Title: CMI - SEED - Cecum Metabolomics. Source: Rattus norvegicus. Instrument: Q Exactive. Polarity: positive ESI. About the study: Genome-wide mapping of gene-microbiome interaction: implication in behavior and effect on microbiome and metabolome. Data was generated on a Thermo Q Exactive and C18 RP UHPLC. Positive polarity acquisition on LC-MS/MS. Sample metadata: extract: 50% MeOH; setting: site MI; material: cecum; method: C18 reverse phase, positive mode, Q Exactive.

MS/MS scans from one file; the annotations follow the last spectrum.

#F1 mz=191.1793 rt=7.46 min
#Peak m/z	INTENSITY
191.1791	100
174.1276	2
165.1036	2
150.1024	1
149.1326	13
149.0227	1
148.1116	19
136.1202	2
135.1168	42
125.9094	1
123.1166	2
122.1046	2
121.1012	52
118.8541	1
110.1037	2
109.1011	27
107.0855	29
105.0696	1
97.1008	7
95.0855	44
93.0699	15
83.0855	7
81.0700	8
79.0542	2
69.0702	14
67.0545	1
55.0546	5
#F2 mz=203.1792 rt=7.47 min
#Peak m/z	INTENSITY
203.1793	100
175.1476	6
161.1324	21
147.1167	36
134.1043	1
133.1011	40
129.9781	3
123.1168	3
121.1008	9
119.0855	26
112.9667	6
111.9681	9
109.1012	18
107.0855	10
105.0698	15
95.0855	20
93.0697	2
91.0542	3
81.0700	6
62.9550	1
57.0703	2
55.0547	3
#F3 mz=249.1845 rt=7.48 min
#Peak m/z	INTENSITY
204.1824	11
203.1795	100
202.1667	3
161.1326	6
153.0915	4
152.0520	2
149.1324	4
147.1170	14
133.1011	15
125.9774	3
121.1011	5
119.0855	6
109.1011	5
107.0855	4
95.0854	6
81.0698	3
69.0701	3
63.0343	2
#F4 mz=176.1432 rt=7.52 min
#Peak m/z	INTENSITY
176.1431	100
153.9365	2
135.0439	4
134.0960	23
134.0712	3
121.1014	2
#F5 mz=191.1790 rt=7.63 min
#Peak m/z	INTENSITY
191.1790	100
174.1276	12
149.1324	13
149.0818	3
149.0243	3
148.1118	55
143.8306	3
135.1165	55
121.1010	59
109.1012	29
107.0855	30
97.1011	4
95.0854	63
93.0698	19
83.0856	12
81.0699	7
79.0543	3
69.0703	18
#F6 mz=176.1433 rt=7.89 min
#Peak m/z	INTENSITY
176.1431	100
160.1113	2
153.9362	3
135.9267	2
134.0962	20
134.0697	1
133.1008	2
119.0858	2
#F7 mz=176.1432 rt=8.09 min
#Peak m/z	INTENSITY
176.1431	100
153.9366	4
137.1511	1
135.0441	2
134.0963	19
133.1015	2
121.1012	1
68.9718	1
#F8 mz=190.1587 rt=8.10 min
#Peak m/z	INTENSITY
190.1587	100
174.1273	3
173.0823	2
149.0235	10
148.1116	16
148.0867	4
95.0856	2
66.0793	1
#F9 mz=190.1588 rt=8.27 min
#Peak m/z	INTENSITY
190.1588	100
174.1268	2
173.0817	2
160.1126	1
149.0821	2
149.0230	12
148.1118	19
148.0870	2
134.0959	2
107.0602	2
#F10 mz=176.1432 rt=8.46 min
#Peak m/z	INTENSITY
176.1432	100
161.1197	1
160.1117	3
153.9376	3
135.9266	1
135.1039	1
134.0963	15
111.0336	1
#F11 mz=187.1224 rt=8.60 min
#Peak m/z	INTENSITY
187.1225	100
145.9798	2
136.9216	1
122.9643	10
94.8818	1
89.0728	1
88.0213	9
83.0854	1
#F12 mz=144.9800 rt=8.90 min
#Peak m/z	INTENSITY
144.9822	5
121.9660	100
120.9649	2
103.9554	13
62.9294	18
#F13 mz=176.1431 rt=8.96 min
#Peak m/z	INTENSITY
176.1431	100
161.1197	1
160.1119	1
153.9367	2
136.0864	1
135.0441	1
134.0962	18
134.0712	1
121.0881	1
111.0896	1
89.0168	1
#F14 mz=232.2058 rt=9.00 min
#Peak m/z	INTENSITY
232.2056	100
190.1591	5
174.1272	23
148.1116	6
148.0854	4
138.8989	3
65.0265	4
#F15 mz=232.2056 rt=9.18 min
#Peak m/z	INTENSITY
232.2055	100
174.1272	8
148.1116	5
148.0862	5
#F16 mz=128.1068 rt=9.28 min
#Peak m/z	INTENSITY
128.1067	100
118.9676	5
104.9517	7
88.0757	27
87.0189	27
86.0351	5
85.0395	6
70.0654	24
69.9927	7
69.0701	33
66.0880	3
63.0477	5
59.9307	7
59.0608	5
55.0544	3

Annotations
F1 (191.1793): Composition C14H23+; not identified further.
Fragment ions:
191.1791 = C14H23+ precursor
149.1326 = C11H17+ (C3H6 lost)
135.1168 = C10H15+ (C4H8 lost)
123.1166 = C9H15+ (C5H8 lost)
121.1012 = C9H13+ (C5H10 lost)
109.1011 = C8H13+ (C6H10 lost)
107.0855 = C8H11+ (C6H12 lost)
97.1008 = C7H13+ (C7H10 lost)
95.0855 = C7H11+ (C7H12 lost)
93.0699 = C7H9+ (C7H14 lost)
83.0855 = C6H11+
81.0700 = C6H9+
69.0702 = C5H9+
55.0546 = C4H7+
F2 (203.1792): Composition C15H23+; not identified further. Estimated probability 1.00.
Fragment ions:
203.1793 = C15H23+ precursor
175.1476 = C13H19+ (C2H4 lost)
161.1324 = C12H17+ (C3H6 lost)
147.1167 = C11H15+ (C4H8 lost)
133.1011 = C10H13+ (C5H10 lost)
123.1168 = C9H15+ (C6H8 lost)
121.1008 = C9H13+ (C6H10 lost)
119.0855 = C9H11+ (C6H12 lost)
109.1012 = C8H13+ (C7H10 lost)
107.0855 = C8H11+ (C7H12 lost)
105.0698 = C8H9+ (C7H14 lost)
95.0855 = C7H11+
93.0697 = C7H9+
91.0542 = C7H7+
81.0700 = C6H9+
55.0547 = C4H7+
F3 (249.1845): Ion C16H25O2+, likely [M+H]+ of C16H24O2; structure open.
Structure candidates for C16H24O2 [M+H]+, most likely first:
CC1(C)CCCC2(C)C3CCOC(=O)C3=CCC12: 6%
CC1=CCC2C(C)(C)CCCC23C(=O)OCCC13: 4%
CC(C)C1CCC2(C)C(C)CC=C3C(=O)OC1C32: 3%
not listed: 87%
Fragment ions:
203.1795 = C15H23+ (CH2O2 lost)
161.1326 = C12H17+ (C4H8O2 lost)
147.1170 = C11H15+
133.1011 = C10H13+
121.1011 = C9H13+
119.0855 = C9H11+
109.1011 = C8H13+
107.0855 = C8H11+
95.0854 = C7H11+
F4 (176.1432): Composition C12H18N+; not identified further.
Fragment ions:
176.1431 = C12H18N+ precursor
134.0960 = C9H12N+ (C3H6 lost)
121.1014 = C9H13+ (C3H5N lost)
F5 (191.1790): Composition C14H23+; not identified further. Estimated probability 1.00.
Fragment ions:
191.1790 = C14H23+ precursor
149.1324 = C11H17+ (C3H6 lost)
135.1165 = C10H15+ (C4H8 lost)
121.1010 = C9H13+ (C5H10 lost)
109.1012 = C8H13+ (C6H10 lost)
107.0855 = C8H11+ (C6H12 lost)
97.1011 = C7H13+ (C7H10 lost)
95.0854 = C7H11+ (C7H12 lost)
93.0698 = C7H9+ (C7H14 lost)
83.0856 = C6H11+
81.0699 = C6H9+
79.0543 = C6H7+
69.0703 = C5H9+
F6 (176.1433): Composition C12H18N+; not identified further.
Fragment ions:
176.1431 = C12H18N+ precursor
160.1113 = C11H14N+ (CH4 lost)
134.0962 = C9H12N+ (C3H6 lost)
133.1008 = C10H13+ (C2H5N lost)
119.0858 = C9H11+ (C3H7N lost)
F7 (176.1432): Composition C12H18N+; not identified further.
Fragment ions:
176.1431 = C12H18N+ precursor
134.0963 = C9H12N+ (C3H6 lost)
133.1015 = C10H13+ (C2H5N lost)
121.1012 = C9H13+ (C3H5N lost)
F8 (190.1587): Composition C13H20N+; not identified further. Estimated probability 1.00.
Structure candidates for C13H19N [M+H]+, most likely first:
3,3-dimethyl-6-propan-2-yl-1,2-dihydroindole, CC(C)c1ccc2c(c1)NCC2(C)C: 4%
2-methyl-8-propan-2-yl-1,2,3,4-tetrahydroquinoline, CC1CCc2cccc(C(C)C)c2N1: 4%
3,3-dimethyl-7-propan-2-yl-1,2-dihydroindole, CC(C)c1cccc2c1NCC2(C)C: 4%
not listed: 88%
Fragment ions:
190.1587 = C13H20N+ precursor
174.1273 = C12H16N+ (CH4 lost)
148.1116 = C10H14N+ (C3H6 lost)
95.0856 = C7H11+ (C6H9N lost)
F9 (190.1588): Composition C13H20N+; not identified further. Estimated probability 1.00.
Structure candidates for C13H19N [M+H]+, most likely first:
3,3-dimethyl-6-propan-2-yl-1,2-dihydroindole, CC(C)c1ccc2c(c1)NCC2(C)C: 4%
2-methyl-8-propan-2-yl-1,2,3,4-tetrahydroquinoline, CC1CCc2cccc(C(C)C)c2N1: 4%
3,3-dimethyl-7-propan-2-yl-1,2-dihydroindole, CC(C)c1cccc2c1NCC2(C)C: 4%
not listed: 88%
Fragment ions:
190.1588 = C13H20N+ precursor
174.1268 = C12H16N+ (CH4 lost)
160.1126 = C11H14N+ (C2H6 lost)
148.1118 = C10H14N+ (C3H6 lost)
134.0959 = C9H12N+ (C4H8 lost)
F10 (176.1432): Composition C12H18N+; not identified further.
Fragment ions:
176.1432 = C12H18N+ precursor
160.1117 = C11H14N+ (CH4 lost)
134.0963 = C9H12N+ (C3H6 lost)
F11 (187.1224): No confident match or formula.
F12 (144.9800): No confident match or formula.
F13 (176.1431): Composition C12H18N+; not identified further.
Fragment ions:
176.1431 = C12H18N+ precursor
160.1119 = C11H14N+ (CH4 lost)
134.0962 = C9H12N+ (C3H6 lost)
F14 (232.2058): Ion C16H26N+, likely [M+H]+ of C16H25N; structure open. Estimated probability 0.87.
Fragment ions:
232.2056 = C16H26N+ precursor
190.1591 = C13H20N+ (C3H6 lost)
174.1272 = C12H16N+ (C4H10 lost)
148.1116 = C10H14N+ (C6H12 lost)
65.0265 = C4H3N+•
F15 (232.2056): Composition C16H26N+; not identified further. Estimated probability 1.00.
Fragment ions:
232.2055 = C16H26N+ precursor
174.1272 = C12H16N+ (C4H10 lost)
148.1116 = C10H14N+ (C6H12 lost)
F16 (128.1068): Composition C7H14NO+; not identified further.
Structure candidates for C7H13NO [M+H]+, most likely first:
1-acetylpiperidine, CC(=O)N1CCCCC1: 13%
not listed: 87%
Fragment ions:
128.1067 = C7H14NO+ precursor
88.0757 = C4H10NO+ (C3H4 lost)
70.0654 = C4H8N+ (C3H6O lost)
69.0701 = C5H9+ (C2H5NO lost)
55.0544 = C4H7+ (C3H7NO lost)
